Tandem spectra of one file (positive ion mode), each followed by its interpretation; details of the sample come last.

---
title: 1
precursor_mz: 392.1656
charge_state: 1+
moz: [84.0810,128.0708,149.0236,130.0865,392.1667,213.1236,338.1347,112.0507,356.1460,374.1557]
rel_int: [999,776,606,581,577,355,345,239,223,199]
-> C15H26N3O9+; most likely C15H25N3O9 as [M+H]+. No structure assigned. Confidence 0.96. RT = 19 s.
Assigned peaks: 84.0810 C5H10N+; 112.0507 C4H6N3O+; 128.0708 C6H10NO2+; 130.0865 C6H12NO2+; 149.0236 C8H5O3+; 213.1236 C10H17N2O3+ (loss of C5H9NO6); 338.1347 C15H20N3O6+ (loss of 3 H2O); 356.1460 C15H22N3O7+ (loss of 2 H2O); 374.1557 C15H24N3O8+ (loss of H2O); 392.1667 precursor

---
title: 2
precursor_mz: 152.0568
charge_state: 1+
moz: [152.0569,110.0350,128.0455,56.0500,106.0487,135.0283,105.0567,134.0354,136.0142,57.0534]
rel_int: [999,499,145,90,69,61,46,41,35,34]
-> Composition C5H6N5O+; not identified further. Likely class: Imidazopyrimidines. Confidence 1.00. RT = 21 s.
Assigned peaks: 56.0500 C3H6N+ (loss of C2N4O); 110.0350 C4H4N3O+ (loss of CH2N2); 152.0569 precursor

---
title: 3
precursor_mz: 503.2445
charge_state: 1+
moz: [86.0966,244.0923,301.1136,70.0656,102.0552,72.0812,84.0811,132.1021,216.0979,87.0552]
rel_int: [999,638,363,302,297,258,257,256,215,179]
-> C20H35N6O9+; most likely C20H34N6O9 as [M+H]+. No structure assigned. Confidence 0.95. RT = 83 s.
Assigned peaks: 70.0656 C4H8N+; 72.0812 C4H10N+; 84.0811 C5H10N+; 86.0966 C5H12N+; 87.0552 C3H7N2O+; 102.0552 C4H8NO2+; 132.1021 C6H14NO2+; 216.0979 C8H14N3O4+; 244.0923 C9H14N3O5+; 301.1136 C11H17N4O6+

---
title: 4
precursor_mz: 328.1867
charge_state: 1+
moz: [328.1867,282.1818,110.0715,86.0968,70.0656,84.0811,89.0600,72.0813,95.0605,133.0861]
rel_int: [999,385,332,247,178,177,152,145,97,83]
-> C15H26N3O5+; most likely C15H25N3O5 as [M+H]+. No structure assigned. Likely class: Carboxylic acids and derivatives. Confidence 0.88. RT = 85 s.
Chance of each structure for C15H25N3O5 [M+H]+: 0.11 O=C(CCCCCCC(O)CO)NC(Cc1cnc[nH]1)C(=O)O (in silico); 0.89 none of these
Assigned peaks: 70.0656 C4H8N+; 72.0813 C4H10N+; 84.0811 C5H10N+; 86.0968 C5H12N+; 89.0600 C4H9O2+; 95.0605 C5H7N2+; 110.0715 C5H8N3+; 133.0861 C6H13O3+ (loss of C9H13N3O2); 282.1818 C14H24N3O3+ (loss of CH2O2); 328.1867 precursor

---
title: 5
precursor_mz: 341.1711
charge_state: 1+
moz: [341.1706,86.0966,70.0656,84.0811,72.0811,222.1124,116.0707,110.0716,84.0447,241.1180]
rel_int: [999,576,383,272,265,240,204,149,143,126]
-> C16H25N2O6+; most likely C16H24N2O6 as [M+H]+. No structure assigned. Confidence 0.70. RT = 112 s.
Chance of each structure for C16H24N2O6 [M+H]+: 0.11 Miridesap, O=C(O)C1CCCN1C(=O)CCCCC(=O)N1CCCC1C(=O)O; 0.89 none of these
Assigned peaks: 70.0656 C4H8N+; 72.0811 C4H10N+; 84.0447 C4H6NO+; 84.0811 C5H10N+; 86.0966 C5H12N+; 116.0707 C5H10NO2+; 222.1124 C12H16NO3+ (loss of C4H9NO3); 241.1180 C11H17N2O4+ (loss of C5H8O2); 341.1706 precursor

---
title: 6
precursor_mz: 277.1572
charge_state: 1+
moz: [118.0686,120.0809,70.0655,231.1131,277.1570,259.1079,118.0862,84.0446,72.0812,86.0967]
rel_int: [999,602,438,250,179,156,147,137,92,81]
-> C12H25N2O3S+; most likely C12H24N2O3S as [M+H]+. No structure assigned. Likely class: Carboxylic acids and derivatives. Confidence 0.95. RT = 111 s.
Chance of each structure for C12H24N2O3S [M+H]+: 0.15 CCC(C)C(NC(=O)C(CCSC)NC)C(=O)O (in silico); 0.04 CNC(CCSC)C(=O)NC(CC(C)C)C(=O)O (in silico); 0.81 none of these
Assigned peaks: 70.0655 C4H8N+; 72.0812 C4H10N+; 84.0446 C4H6NO+ (loss of C8H19NO2S); 86.0967 C5H12N+ (loss of C7H13NO3S); 118.0686 C5H12NS+ (loss of C7H13NO3); 118.0862 C5H12NO2+ (loss of C7H13NOS); 120.0809 C8H10N+ (loss of C4H15NO3S); 277.1570 precursor

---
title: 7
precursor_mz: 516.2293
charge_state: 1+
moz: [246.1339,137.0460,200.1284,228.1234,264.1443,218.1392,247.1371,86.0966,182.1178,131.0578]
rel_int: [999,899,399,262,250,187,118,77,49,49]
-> Unassigned. RT = 26 s

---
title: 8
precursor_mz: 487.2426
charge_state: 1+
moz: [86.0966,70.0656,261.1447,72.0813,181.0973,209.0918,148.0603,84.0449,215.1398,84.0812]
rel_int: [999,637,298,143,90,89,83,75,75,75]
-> C21H35N4O9+; most likely C21H34N4O9 as [M+H]+. No structure assigned. Confidence 0.91. RT = 79 s.
Chance of each structure for C21H34N4O9 [M+H]+: 0.07 CC(C)CC(NC(=O)C1CCCN1C(=O)C(N)CCC(=O)O)C(=O)NC(CCC(=O)O)C(=O)O (in silico); 0.03 CCC(C)C(NC(=O)C1CCCN1C(=O)C(N)CCC(=O)O)C(=O)NC(CCC(=O)O)C(=O)O (in silico); 0.90 none of these
Assigned peaks: 70.0656 C4H8N+; 72.0813 C4H10N+; 84.0449 C4H6NO+; 84.0812 C5H10N+; 86.0966 C5H12N+; 148.0603 C5H10NO4+; 181.0973 C9H13N2O2+; 209.0918 C10H13N2O3+; 215.1398 C10H19N2O3+; 261.1447 C11H21N2O5+

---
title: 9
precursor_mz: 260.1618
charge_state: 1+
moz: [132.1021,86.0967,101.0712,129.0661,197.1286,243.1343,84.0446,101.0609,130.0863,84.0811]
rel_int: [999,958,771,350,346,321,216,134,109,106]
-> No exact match. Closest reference: gamma-Glutamylleucine, CC(C)CC(NC(=O)CCC(N)C(=O)O)C(=O)O ([M+H]+ 261.1445), shifted by -0.9840 (+HN -O). Formula C11H21N3O4, [M+H]+. Treat the relationship as a lead only. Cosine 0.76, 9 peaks. RT = 50 s.
Assigned peaks: 84.0446 C4H6NO+ (loss of C7H16N2O3); 86.0967 C5H12N+ (loss of C6H10N2O4); 101.0712 C4H9N2O+ (loss of C7H13NO3); 129.0661 C5H9N2O2+ (loss of C6H13NO2); 132.1021 C6H14NO2+ (loss of C5H8N2O2); 197.1286 C10H17N2O2+ (loss of CH5NO2); 243.1343 C11H19N2O4+ (loss of NH3)

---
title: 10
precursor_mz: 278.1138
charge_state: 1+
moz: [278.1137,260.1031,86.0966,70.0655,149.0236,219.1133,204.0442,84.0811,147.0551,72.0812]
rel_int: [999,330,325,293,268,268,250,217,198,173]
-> C13H16N3O4+; most likely C13H15N3O4 as [M+H]+. No structure assigned. Confidence 0.78. RT = 96 s.
Chance of each structure for C13H15N3O4 [M+H]+: 0.39 3-hydroxy-5-nitro-3-piperidin-1-yl-1H-indol-2-one, O=C1Nc2ccc([N+](=O)[O-])cc2C1(O)N1CCCCC1; 0.61 none of these
Assigned peaks: 70.0655 C4H8N+; 72.0812 C4H10N+; 84.0811 C5H10N+ (loss of C8H6N2O4); 86.0966 C5H12N+ (loss of C8H4N2O4); 147.0551 C8H7N2O+ (loss of C5H9NO3); 149.0236 C8H5O3+ (loss of C5H11N3O); 219.1133 C12H15N2O2+ (loss of CHNO2); 260.1031 C13H14N3O3+ (loss of H2O); 278.1137 precursor

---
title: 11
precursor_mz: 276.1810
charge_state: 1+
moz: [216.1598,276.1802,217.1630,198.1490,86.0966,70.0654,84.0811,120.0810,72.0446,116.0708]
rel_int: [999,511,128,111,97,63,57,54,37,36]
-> C13H26NO5+; most likely C13H25NO5 as [M+H]+. No structure assigned. Confidence 0.92. RT = 114 s.
Assigned peaks: 70.0654 C4H8N+; 84.0811 C5H10N+ (loss of C8H16O5); 86.0966 C5H12N+ (loss of C8H14O5); 120.0810 C8H10N+ (loss of C5H16O5); 198.1490 C11H20NO2+ (loss of C2H6O3); 216.1598 C11H22NO3+ (loss of C2H4O2); 276.1802 precursor

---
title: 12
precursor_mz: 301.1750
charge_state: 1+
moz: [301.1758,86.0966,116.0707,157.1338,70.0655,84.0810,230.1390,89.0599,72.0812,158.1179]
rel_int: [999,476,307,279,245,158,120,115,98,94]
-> C14H25N2O5+; most likely C14H24N2O5 as [M+H]+. No structure assigned. Likely class: Carboxylic acids and derivatives. Confidence 0.94. RT = 103 s.
Assigned peaks: 70.0655 C4H8N+; 72.0812 C4H10N+; 84.0810 C5H10N+; 86.0966 C5H12N+; 89.0599 C4H9O2+; 116.0707 C5H10NO2+ (loss of C9H15NO3); 157.1338 C8H17N2O+ (loss of C6H8O4); 158.1179 C8H16NO2+ (loss of C6H9NO3); 230.1390 C11H20NO4+ (loss of C3H5NO); 301.1758 precursor

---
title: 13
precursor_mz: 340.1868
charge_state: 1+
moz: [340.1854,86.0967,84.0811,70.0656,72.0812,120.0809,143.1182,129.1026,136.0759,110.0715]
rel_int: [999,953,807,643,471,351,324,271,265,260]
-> Composition C16H26N3O5+; not identified further. Another ion of the same compound would help confirm this. Confidence 0.94. RT = 90 s.
Assigned peaks: 70.0656 C4H8N+; 72.0812 C4H10N+; 84.0811 C5H10N+; 86.0967 C5H12N+; 110.0715 C5H8N3+; 120.0809 C8H10N+; 129.1026 C6H13N2O+; 136.0759 C8H10NO+; 143.1182 C7H15N2O+ (loss of C9H11NO4); 340.1854 precursor

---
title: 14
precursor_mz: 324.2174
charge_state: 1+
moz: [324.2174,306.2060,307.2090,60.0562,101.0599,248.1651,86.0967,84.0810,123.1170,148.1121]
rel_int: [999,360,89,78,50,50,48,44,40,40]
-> Tentative composition C18H30NO4+. Confidence 0.78. RT = 98 s.
Assigned peaks: 84.0810 C5H10N+; 86.0967 C5H12N+; 101.0599 C5H9O2+; 123.1170 C9H15+; 148.1121 C10H14N+ (loss of C8H16O4); 248.1651 C15H22NO2+ (loss of C3H8O2); 306.2060 C18H28NO3+ (loss of H2O); 324.2174 precursor

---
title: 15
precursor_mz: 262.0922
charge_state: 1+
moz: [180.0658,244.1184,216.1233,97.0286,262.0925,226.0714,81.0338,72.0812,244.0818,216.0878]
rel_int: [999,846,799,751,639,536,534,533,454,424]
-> Composition C10H16NO7+; not identified further. Confidence 0.94. RT = 20 s.
Assigned peaks: 72.0812 C4H10N+ (loss of C6H6O7); 81.0338 C5H5O+ (loss of C5H11NO6); 97.0286 C5H5O2+ (loss of C5H11NO5); 180.0658 C9H10NO3+ (loss of CH6O4); 216.0878 C9H14NO5+ (loss of CH2O2); 226.0714 C10H12NO5+ (loss of 2 H2O); 244.0818 C10H14NO6+ (loss of H2O); 262.0925 precursor

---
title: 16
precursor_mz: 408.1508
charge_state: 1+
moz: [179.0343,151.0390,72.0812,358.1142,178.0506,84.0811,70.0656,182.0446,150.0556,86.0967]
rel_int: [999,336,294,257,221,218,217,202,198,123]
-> Composition C16H26NO11+; not identified further. Likely class: Organooxygen compounds. Confidence 0.98. RT = 70 s.
Assigned peaks: 70.0656 C4H8N+; 72.0812 C4H10N+; 84.0811 C5H10N+; 86.0967 C5H12N+; 150.0556 C8H8NO2+; 151.0390 C8H7O3+; 178.0506 C9H8NO3+; 179.0343 C9H7O4+; 182.0446 C8H8NO4+; 358.1142 C15H20NO9+ (loss of CH6O2)

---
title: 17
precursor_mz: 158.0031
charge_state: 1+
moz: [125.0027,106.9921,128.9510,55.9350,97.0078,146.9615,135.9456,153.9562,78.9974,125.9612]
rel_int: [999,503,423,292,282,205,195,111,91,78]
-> No confident match or formula. RT = 89 s

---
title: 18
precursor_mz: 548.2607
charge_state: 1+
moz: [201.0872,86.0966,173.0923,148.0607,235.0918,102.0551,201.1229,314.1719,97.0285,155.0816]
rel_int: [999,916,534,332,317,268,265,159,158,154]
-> C22H38N5O11+; most likely C22H37N5O11 as [M+H]+. No structure assigned. Likely class: Polypeptides. Confidence 0.98. RT = 69 s.
Assigned peaks: 86.0966 C5H12N+; 97.0285 C5H5O2+; 102.0551 C4H8NO2+; 148.0607 C5H10NO4+; 155.0816 C7H11N2O2+; 173.0923 C7H13N2O3+; 201.0872 C8H13N2O4+; 201.1229 C9H17N2O3+; 235.0918 C8H15N2O6+; 314.1719 C14H24N3O5+

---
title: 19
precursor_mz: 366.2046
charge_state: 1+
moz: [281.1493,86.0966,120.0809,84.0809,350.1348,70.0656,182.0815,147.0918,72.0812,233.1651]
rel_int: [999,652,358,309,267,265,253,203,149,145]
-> C18H28N3O5+; most likely C18H27N3O5 as [M+H]+. No structure assigned. Likely class: Polypeptides. Confidence 0.93. RT = 111 s.
Assigned peaks: 70.0656 C4H8N+; 72.0812 C4H10N+; 84.0809 C5H10N+; 86.0966 C5H12N+; 120.0809 C8H10N+; 147.0918 C9H11N2+; 182.0815 C9H12NO3+ (loss of C9H16N2O2); 233.1651 C14H21N2O+ (loss of C4H7NO4); 281.1493 C14H21N2O4+ (loss of C4H7NO)

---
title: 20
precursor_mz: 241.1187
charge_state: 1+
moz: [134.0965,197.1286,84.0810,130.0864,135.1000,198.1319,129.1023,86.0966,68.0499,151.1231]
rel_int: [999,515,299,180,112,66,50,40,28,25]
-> C11H17N2O4+; most likely C11H16N2O4 as [M+H]+. No structure assigned. Likely class: Carboxylic acids and derivatives. Confidence 0.91. RT = 94 s.
Chance of each structure for C11H16N2O4 [M+H]+: 0.12 NC(CCCCn1cccc1C(=O)O)C(=O)O (in silico); 0.88 none of these
Assigned peaks: 84.0810 C5H10N+ (loss of C6H7NO4); 86.0966 C5H12N+ (loss of C6H5NO4); 129.1023 C6H13N2O+ (loss of C5H4O3); 130.0864 C6H12NO2+ (loss of C5H5NO2); 134.0965 C9H12N+ (loss of C2H5NO4); 197.1286 C10H17N2O2+ (loss of CO2)

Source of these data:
Species: Mus musculus
Mass spectrometer: Q Exactive
Study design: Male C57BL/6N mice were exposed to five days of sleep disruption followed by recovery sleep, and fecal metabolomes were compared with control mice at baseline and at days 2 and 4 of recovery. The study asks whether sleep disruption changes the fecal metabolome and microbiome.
Strain: C57BL/6N
Material: feces
Method: C18 UHPLC, Q Exactive, positive mode
Dataset: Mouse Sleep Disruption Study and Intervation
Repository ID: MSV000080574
